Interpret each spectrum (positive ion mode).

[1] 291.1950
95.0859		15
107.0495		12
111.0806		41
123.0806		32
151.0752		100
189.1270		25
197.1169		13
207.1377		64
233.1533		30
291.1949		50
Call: The ion is C18H27O3+. (p = 0.99). Collision energy 27.5.
Annotated peaks: m/z 291.1949 C18H27O3+ precursor; m/z 233.1533 C15H21O2+ (loss of C3H6O); m/z 207.1377 C13H19O2+ (loss of C5H8O); m/z 197.1169 C11H17O3+ (loss of C7H10); m/z 189.1270 C13H17O+ (loss of C5H10O2); m/z 151.0752 C9H11O2+ (loss of C9H16O); m/z 123.0806 C8H11O+ (loss of C10H16O2); m/z 111.0806 C7H11O+ (loss of C11H16O2); m/z 107.0495 C7H7O+ (loss of C11H20O2); m/z 95.0859 C7H11+ (loss of C11H16O3)

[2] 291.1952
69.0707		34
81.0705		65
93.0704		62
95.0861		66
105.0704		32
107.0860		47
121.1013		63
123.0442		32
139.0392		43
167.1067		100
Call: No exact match. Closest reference: FA 18:4;O ([M+H]+ 293.2111), shifted by -2.0157 (-H2). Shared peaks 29, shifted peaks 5. Formula C18H26O3, [M+H]+. The scaffold is a hypothesis. Collision energy 27.5.
Annotated peaks: m/z 167.1067 C10H15O2+ (loss of C8H12O); m/z 121.1013 C9H13+ (loss of C9H14O3); m/z 107.0860 C8H11+ (loss of C10H16O3); m/z 105.0704 C8H9+ (loss of C10H18O3); m/z 95.0861 C7H11+ (loss of C11H16O3); m/z 93.0704 C7H9+ (loss of C11H18O3); m/z 81.0705 C6H9+; m/z 69.0707 C5H9+

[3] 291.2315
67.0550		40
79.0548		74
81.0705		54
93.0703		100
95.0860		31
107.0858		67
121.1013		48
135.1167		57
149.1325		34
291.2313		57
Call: The ion is C19H31O2+. (p = 1.00). Collision energy 27.5.
Annotated peaks: m/z 291.2313 C19H31O2+ precursor; m/z 149.1325 C11H17+ (loss of C8H14O2); m/z 135.1167 C10H15+ (loss of C9H16O2); m/z 121.1013 C9H13+ (loss of C10H18O2); m/z 107.0858 C8H11+ (loss of C11H20O2); m/z 95.0860 C7H11+ (loss of C12H20O2); m/z 93.0703 C7H9+ (loss of C12H22O2); m/z 81.0705 C6H9+; m/z 79.0548 C6H7+; m/z 67.0550 C5H7+

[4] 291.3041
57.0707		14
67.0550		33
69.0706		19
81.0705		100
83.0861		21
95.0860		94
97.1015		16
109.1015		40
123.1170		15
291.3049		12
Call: The ion is C21H39+. (p = 1.00). Collision energy 27.5.
Annotated peaks: m/z 291.3049 C21H39+ precursor; m/z 123.1170 C9H15+ (loss of C12H24); m/z 109.1015 C8H13+ (loss of C13H26); m/z 97.1015 C7H13+ (loss of C14H26); m/z 95.0860 C7H11+ (loss of C14H28); m/z 83.0861 C6H11+; m/z 81.0705 C6H9+; m/z 69.0706 C5H9+; m/z 67.0550 C5H7+; m/z 57.0707 C4H9+

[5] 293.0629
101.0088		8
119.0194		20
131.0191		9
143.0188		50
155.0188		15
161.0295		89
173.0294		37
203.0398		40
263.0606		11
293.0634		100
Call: Unknown. Collision energy 27.5.

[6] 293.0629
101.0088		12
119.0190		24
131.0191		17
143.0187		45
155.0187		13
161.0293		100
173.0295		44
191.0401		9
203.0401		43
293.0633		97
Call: Not annotated. Collision energy 27.5.

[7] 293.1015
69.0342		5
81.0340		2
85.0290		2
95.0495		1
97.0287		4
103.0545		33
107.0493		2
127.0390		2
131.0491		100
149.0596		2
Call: The ion is C15H17O6+. (p = 1.00). Collision energy 27.5.
Annotated peaks: m/z 131.0491 C9H7O+ (loss of C6H10O5); m/z 103.0545 C8H7+ (loss of C7H10O6); m/z 69.0342 C4H5O+

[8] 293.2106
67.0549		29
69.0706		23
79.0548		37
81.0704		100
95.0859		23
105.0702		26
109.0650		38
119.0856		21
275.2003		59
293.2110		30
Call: The ion is C18H29O3+. (p = 1.00). Collision energy 27.5.
Annotated peaks: m/z 293.2110 C18H29O3+ precursor; m/z 275.2003 C18H27O2+ (loss of H2O); m/z 119.0856 C9H11+ (loss of C9H18O3); m/z 109.0650 C7H9O+ (loss of C11H20O2); m/z 105.0702 C8H9+ (loss of C10H20O3); m/z 95.0859 C7H11+ (loss of C11H18O3); m/z 81.0704 C6H9+; m/z 79.0548 C6H7+; m/z 69.0706 C5H9+; m/z 67.0549 C5H7+

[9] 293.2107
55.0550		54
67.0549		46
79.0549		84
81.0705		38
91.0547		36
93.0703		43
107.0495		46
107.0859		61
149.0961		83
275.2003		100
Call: The ion is C18H29O3+. (p = 1.00). Collision energy 27.5.
Annotated peaks: m/z 275.2003 C18H27O2+ (loss of H2O); m/z 149.0961 C10H13O+ (loss of C8H16O2); m/z 107.0859 C8H11+ (loss of C10H18O3); m/z 107.0495 C7H7O+ (loss of C11H22O2); m/z 93.0703 C7H9+; m/z 91.0547 C7H7+; m/z 81.0705 C6H9+; m/z 79.0549 C6H7+; m/z 67.0549 C5H7+; m/z 55.0550 C4H7+

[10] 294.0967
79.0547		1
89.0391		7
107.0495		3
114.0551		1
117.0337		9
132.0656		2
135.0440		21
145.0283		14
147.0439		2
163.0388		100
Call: The ion is C14H16NO6+. (p = 0.96). Collision energy 27.5.
Annotated peaks: m/z 163.0388 C9H7O3+ (loss of C5H9NO3); m/z 145.0283 C9H5O2+ (loss of C5H11NO4); m/z 135.0440 C8H7O2+ (loss of C6H9NO4); m/z 117.0337 C8H5O+ (loss of C6H11NO5); m/z 89.0391 C7H5+

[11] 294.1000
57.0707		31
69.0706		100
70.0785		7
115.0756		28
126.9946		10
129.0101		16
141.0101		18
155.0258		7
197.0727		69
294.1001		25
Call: [M+H]+, C14H16ClN3O2, CC(C)(C)C(=O)C(Oc1ccc(Cl)cc1)n1cncn1, Triadimefon [level 2] Isomers are not excluded. Collision energy 27.5.
Annotated peaks: m/z 294.1001 C14H17ClN3O2+ precursor; m/z 197.0727 C11H14ClO+ (loss of C3H3N3O); m/z 155.0258 C8H8ClO+ (loss of C6H9N3O); m/z 141.0101 C7H6ClO+ (loss of C7H11N3O); m/z 129.0101 C6H6ClO+ (loss of C8H11N3O); m/z 126.9946 C6H4ClO+ (loss of C8H13N3O); m/z 115.0756 C6H11O2+ (loss of C8H6ClN3); m/z 69.0706 C5H9+; m/z 57.0707 C4H9+

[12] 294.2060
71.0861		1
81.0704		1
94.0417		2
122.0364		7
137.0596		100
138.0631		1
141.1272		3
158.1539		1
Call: The ion is C17H28NO3+. (p = 1.00). Collision energy 27.5.
Annotated peaks: m/z 137.0596 C8H9O2+ (loss of C9H19NO)

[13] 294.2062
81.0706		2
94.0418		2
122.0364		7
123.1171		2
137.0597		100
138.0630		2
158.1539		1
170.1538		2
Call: The ion is C17H28NO3+. (p = 1.00). Collision energy 27.5.
Annotated peaks: m/z 137.0597 C8H9O2+ (loss of C9H19NO)

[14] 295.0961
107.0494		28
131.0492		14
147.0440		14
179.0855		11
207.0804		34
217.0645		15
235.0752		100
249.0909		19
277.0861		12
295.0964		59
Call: The ion is C18H15O4+. (p = 0.99). Collision energy 27.5.
Annotated peaks: m/z 295.0964 C18H15O4+ precursor; m/z 277.0861 C18H13O3+ (loss of H2O); m/z 249.0909 C17H13O2+ (loss of CH2O2); m/z 235.0752 C16H11O2+ (loss of C2H4O2); m/z 217.0645 C16H9O+ (loss of C2H6O3); m/z 207.0804 C15H11O+ (loss of C3H4O3); m/z 179.0855 C14H11+ (loss of C4H4O4); m/z 147.0440 C9H7O2+ (loss of C9H8O2); m/z 131.0492 C9H7O+ (loss of C9H8O3); m/z 107.0494 C7H7O+ (loss of C11H8O3)

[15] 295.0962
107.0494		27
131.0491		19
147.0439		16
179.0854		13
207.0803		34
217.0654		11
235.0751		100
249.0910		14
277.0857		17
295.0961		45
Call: The ion is C18H15O4+. (p = 0.99). Collision energy 27.5.
Annotated peaks: m/z 295.0961 C18H15O4+ precursor; m/z 277.0857 C18H13O3+ (loss of H2O); m/z 249.0910 C17H13O2+ (loss of CH2O2); m/z 235.0751 C16H11O2+ (loss of C2H4O2); m/z 217.0654 C16H9O+ (loss of C2H6O3); m/z 207.0803 C15H11O+ (loss of C3H4O3); m/z 179.0854 C14H11+ (loss of C4H4O4); m/z 147.0439 C9H7O2+ (loss of C9H8O2); m/z 131.0491 C9H7O+ (loss of C9H8O3); m/z 107.0494 C7H7O+ (loss of C11H8O3)

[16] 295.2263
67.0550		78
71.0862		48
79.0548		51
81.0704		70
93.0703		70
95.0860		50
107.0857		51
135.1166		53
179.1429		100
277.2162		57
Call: C18H31O3+; most likely C18H30O3 as [M+H]+. No structure assigned. (p = 0.74). Collision energy 27.5.
Annotated peaks: m/z 277.2162 C18H29O2+ (loss of H2O); m/z 179.1429 C12H19O+ (loss of C6H12O2); m/z 135.1166 C10H15+ (loss of C8H16O3); m/z 107.0857 C8H11+ (loss of C10H20O3); m/z 95.0860 C7H11+; m/z 93.0703 C7H9+; m/z 81.0704 C6H9+; m/z 79.0548 C6H7+; m/z 71.0862 C5H11+; m/z 67.0550 C5H7+

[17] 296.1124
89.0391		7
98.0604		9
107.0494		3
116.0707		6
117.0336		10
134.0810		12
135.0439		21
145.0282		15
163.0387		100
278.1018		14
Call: C14H18NO6+; most likely C14H17NO6 as [M+H]+. No structure assigned. (p = 0.94). Collision energy 27.5.
Annotated peaks: m/z 278.1018 C14H16NO5+ (loss of H2O); m/z 163.0387 C9H7O3+ (loss of C5H11NO3); m/z 145.0282 C9H5O2+ (loss of C5H13NO4); m/z 135.0439 C8H7O2+ (loss of C6H11NO4); m/z 134.0810 C5H12NO3+ (loss of C9H6O3); m/z 117.0336 C8H5O+ (loss of C6H13NO5); m/z 116.0707 C5H10NO2+ (loss of C9H8O4); m/z 98.0604 C5H8NO+ (loss of C9H10O5); m/z 89.0391 C7H5+

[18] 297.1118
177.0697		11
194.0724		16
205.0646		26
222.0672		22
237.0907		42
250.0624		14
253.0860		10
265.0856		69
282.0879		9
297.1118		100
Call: The ion is C18H17O4+. (p = 1.00). Collision energy 27.5.
Annotated peaks: m/z 297.1118 C18H17O4+ precursor; m/z 282.0879 C17H14O4+•; m/z 265.0856 C17H13O3+ (loss of CH4O); m/z 253.0860 C16H13O3+ (loss of C2H4O); m/z 250.0624 C16H10O3+•; m/z 237.0907 C16H13O2+ (loss of C2H4O2); m/z 222.0672 C15H10O2+•; m/z 205.0646 C15H9O+ (loss of C3H8O3); m/z 194.0724 C14H10O+•; m/z 177.0697 C14H9+ (loss of C4H8O4)

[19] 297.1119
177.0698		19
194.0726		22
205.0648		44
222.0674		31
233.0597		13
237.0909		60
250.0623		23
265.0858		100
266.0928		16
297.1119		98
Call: The ion is C18H17O4+. (p = 1.00). Collision energy 27.5.
Annotated peaks: m/z 297.1119 C18H17O4+ precursor; m/z 266.0928 C17H14O3+•; m/z 265.0858 C17H13O3+ (loss of CH4O); m/z 250.0623 C16H10O3+•; m/z 237.0909 C16H13O2+ (loss of C2H4O2); m/z 233.0597 C16H9O2+ (loss of C2H8O2); m/z 222.0674 C15H10O2+•; m/z 205.0648 C15H9O+ (loss of C3H8O3); m/z 194.0726 C14H10O+•; m/z 177.0698 C14H9+ (loss of C4H8O4)

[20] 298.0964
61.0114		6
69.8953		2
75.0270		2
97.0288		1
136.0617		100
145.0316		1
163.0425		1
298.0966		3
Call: Neutral formula C11H15N5O3S ([M+H]+); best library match 5'-methylthioadenosine, SMILES CSCC1OC(n2cnc3c(N)ncnc32)C(O)C1O. Collision energy 27.5.
Annotated peaks: m/z 298.0966 C11H16N5O3S+ precursor; m/z 163.0425 C6H11O3S+ (loss of C5H5N5); m/z 145.0316 C6H9O2S+ (loss of C5H7N5O); m/z 136.0617 C5H6N5+ protonated adenine; m/z 97.0288 C5H5O2+; m/z 75.0270 C3H7S+; m/z 61.0114 C2H5S+

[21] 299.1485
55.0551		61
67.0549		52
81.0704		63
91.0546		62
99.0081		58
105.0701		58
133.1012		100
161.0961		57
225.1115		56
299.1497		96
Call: C15H23O6+; most likely C15H22O6 as [M+H]+. No structure assigned. (p = 0.80). Collision energy 27.5.
Annotated peaks: m/z 299.1497 C15H23O6+ precursor; m/z 225.1115 C12H17O4+ (loss of C3H6O2); m/z 161.0961 C11H13O+ (loss of C4H10O5); m/z 133.1012 C10H13+ (loss of C5H10O6); m/z 105.0701 C8H9+ (loss of C7H14O6); m/z 99.0081 C4H3O3+; m/z 91.0546 C7H7+; m/z 81.0704 C6H9+; m/z 67.0549 C5H7+; m/z 55.0551 C4H7+

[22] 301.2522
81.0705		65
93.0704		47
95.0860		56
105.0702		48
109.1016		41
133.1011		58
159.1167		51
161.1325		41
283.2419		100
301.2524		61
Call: The ion is C21H33O+. (p = 0.99). Collision energy 27.5.
Ranked candidates for C21H32O [M+H]+: CC12CCCCC1=CCC1C2CCC2(C)C(CC=O)CCC12 0.22; C=CC1CCC2C3CC=C4CC(O)CCC4(C)C3CCC12C 0.10; something else 0.68
Annotated peaks: m/z 301.2524 C21H33O+ precursor; m/z 283.2419 C21H31+ (loss of H2O); m/z 161.1325 C12H17+ (loss of C9H16O); m/z 159.1167 C12H15+ (loss of C9H18O); m/z 133.1011 C10H13+ (loss of C11H20O); m/z 109.1016 C8H13+ (loss of C13H20O); m/z 105.0702 C8H9+ (loss of C13H24O); m/z 95.0860 C7H11+; m/z 93.0704 C7H9+; m/z 81.0705 C6H9+

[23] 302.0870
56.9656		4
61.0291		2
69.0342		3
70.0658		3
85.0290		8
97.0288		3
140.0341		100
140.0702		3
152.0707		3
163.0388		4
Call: C12H16NO8+; most likely C12H15NO8 as [M+H]+. No structure assigned. (p = 0.97). Collision energy 27.5.
Ranked candidates for C12H15NO8 [M+H]+: O=C(O)c1cn(C2OC(CO)C(O)C(O)C2O)ccc1=O (in silico) 0.10; O=C(O)c1cnccc1OC1OC(CO)C(O)C(O)C1O 0.07; something else 0.83
Annotated peaks: m/z 163.0388 C9H7O3+ (loss of C3H9NO5); m/z 140.0341 C6H6NO3+ (loss of C6H10O5); m/z 85.0290 C4H5O2+

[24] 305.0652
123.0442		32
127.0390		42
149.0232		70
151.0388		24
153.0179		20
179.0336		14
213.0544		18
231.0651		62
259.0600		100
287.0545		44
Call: C15H13O7+; most likely C15H12O7 as [M+H]+. No structure assigned. (p = 0.99). Collision energy 27.5.
Ranked candidates for C15H12O7 [M+H]+: Taxifolin, O=C1c2c(O)cc(O)cc2OC(c2ccc(O)c(O)c2)C1O 0.08; 2-(2,6-dihydroxyphenyl)-4,5,7-trihydroxy-4H-chromen-3-one, O=C1C(O)c2c(O)cc(O)cc2OC1c1c(O)cccc1O 0.05; 2-(3,5-dihydroxyphenyl)-4,5,7-trihydroxy-4H-chromen-3-one, O=C1C(O)c2c(O)cc(O)cc2OC1c1cc(O)cc(O)c1 0.04; something else 0.83
Annotated peaks: m/z 287.0545 C15H11O6+ (loss of H2O); m/z 259.0600 C14H11O5+ (loss of CH2O2); m/z 231.0651 C13H11O4+ (loss of C2H2O3); m/z 213.0544 C13H9O3+ (loss of C2H4O4); m/z 179.0336 C9H7O4+ (loss of C6H6O3); m/z 153.0179 C7H5O4+ (loss of C8H8O3); m/z 151.0388 C8H7O3+ (loss of C7H6O4); m/z 149.0232 C8H5O3+ (loss of C7H8O4); m/z 127.0390 C6H7O3+ (loss of C9H6O4); m/z 123.0442 C7H7O2+ (loss of C8H6O5)

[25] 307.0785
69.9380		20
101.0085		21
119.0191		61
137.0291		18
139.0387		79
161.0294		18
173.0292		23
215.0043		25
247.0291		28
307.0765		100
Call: Unknown. Collision energy 27.5.

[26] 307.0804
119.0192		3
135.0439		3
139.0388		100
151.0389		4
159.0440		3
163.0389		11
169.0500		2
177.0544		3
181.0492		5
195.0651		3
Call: Neutral formula C15H14O7 ([M+H]+); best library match Epigallocatechin, SMILES Oc1cc(O)c2c(c1)OC(c1cc(O)c(O)c(O)c1)C(O)C2. Collision energy 27.5.
Annotated peaks: m/z 195.0651 C10H11O4+ (loss of C5H4O3); m/z 181.0492 C9H9O4+ (loss of C6H6O3); m/z 177.0544 C10H9O3+ (loss of C5H6O4); m/z 169.0500 C8H9O4+ (loss of C7H6O3); m/z 163.0389 C9H7O3+ (loss of C6H8O4); m/z 159.0440 C10H7O2+ (loss of C5H8O5); m/z 151.0389 C8H7O3+ (loss of C7H8O4); m/z 139.0388 C7H7O3+ (loss of C8H8O4); m/z 135.0439 C8H7O2+ (loss of C7H8O5)

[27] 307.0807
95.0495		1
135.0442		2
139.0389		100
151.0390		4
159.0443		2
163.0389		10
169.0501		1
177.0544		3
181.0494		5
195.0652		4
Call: Epigallocatechin, C15H14O7, [M+H]+, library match (level 2). SMILES Oc1cc(O)c2c(c1)OC(c1cc(O)c(O)c(O)c1)C(O)C2 A positional isomer or stereoisomer could give the same spectrum. Collision energy 27.5.
Annotated peaks: m/z 195.0652 C10H11O4+ (loss of C5H4O3); m/z 181.0494 C9H9O4+ (loss of C6H6O3); m/z 177.0544 C10H9O3+ (loss of C5H6O4); m/z 169.0501 C8H9O4+ (loss of C7H6O3); m/z 163.0389 C9H7O3+ (loss of C6H8O4); m/z 159.0443 C10H7O2+ (loss of C5H8O5); m/z 151.0390 C8H7O3+ (loss of C7H8O4); m/z 139.0389 C7H7O3+ (loss of C8H8O4); m/z 135.0442 C8H7O2+ (loss of C7H8O5); m/z 95.0495 C6H7O+

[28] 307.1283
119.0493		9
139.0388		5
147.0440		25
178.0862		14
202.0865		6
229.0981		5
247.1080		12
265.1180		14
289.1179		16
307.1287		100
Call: The ion is C15H19N2O5+. (p = 0.98). Collision energy 27.5.
Annotated peaks: m/z 307.1287 C15H19N2O5+ precursor; m/z 289.1179 C15H17N2O4+ (loss of H2O); m/z 265.1180 C13H17N2O4+ (loss of C2H2O); m/z 247.1080 C13H15N2O3+ (loss of C2H4O2); m/z 229.0981 C13H13N2O2+ (loss of C2H6O3); m/z 202.0865 C12H12NO2+ (loss of C3H7NO3); m/z 178.0862 C10H12NO2+ (loss of C5H7NO3); m/z 147.0440 C9H7O2+ (loss of C6H12N2O3); m/z 139.0388 C7H7O3+ (loss of C8H12N2O2); m/z 119.0493 C8H7O+ (loss of C7H12N2O4)

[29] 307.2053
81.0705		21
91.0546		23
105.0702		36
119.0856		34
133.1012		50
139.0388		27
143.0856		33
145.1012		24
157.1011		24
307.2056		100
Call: Best ion formula, uncertain: C22H27O+. (p = 0.81). Collision energy 27.5.
Annotated peaks: m/z 307.2056 C22H27O+ precursor; m/z 157.1011 C12H13+ (loss of C10H14O); m/z 145.1012 C11H13+ (loss of C11H14O); m/z 143.0856 C11H11+ (loss of C11H16O); m/z 133.1012 C10H13+ (loss of C12H14O); m/z 119.0856 C9H11+ (loss of C13H16O); m/z 105.0702 C8H9+; m/z 91.0546 C7H7+; m/z 81.0705 C6H9+

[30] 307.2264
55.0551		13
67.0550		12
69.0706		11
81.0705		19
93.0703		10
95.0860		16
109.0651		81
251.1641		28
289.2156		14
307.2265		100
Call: The ion is C19H31O3+. (p = 1.00). Collision energy 27.5.
Annotated peaks: m/z 307.2265 C19H31O3+ precursor; m/z 289.2156 C19H29O2+ (loss of H2O); m/z 251.1641 C15H23O3+ (loss of C4H8); m/z 109.0651 C7H9O+ (loss of C12H22O2); m/z 95.0860 C7H11+; m/z 93.0703 C7H9+; m/z 81.0705 C6H9+; m/z 69.0706 C5H9+; m/z 67.0550 C5H7+; m/z 55.0551 C4H7+

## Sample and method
Species named by the depositors: Kadsura longipedunculata
MS platform: Q Exactive
Title: Reference metabolome of Kadsura longipedunculata, several tissues, redundant spectra removed
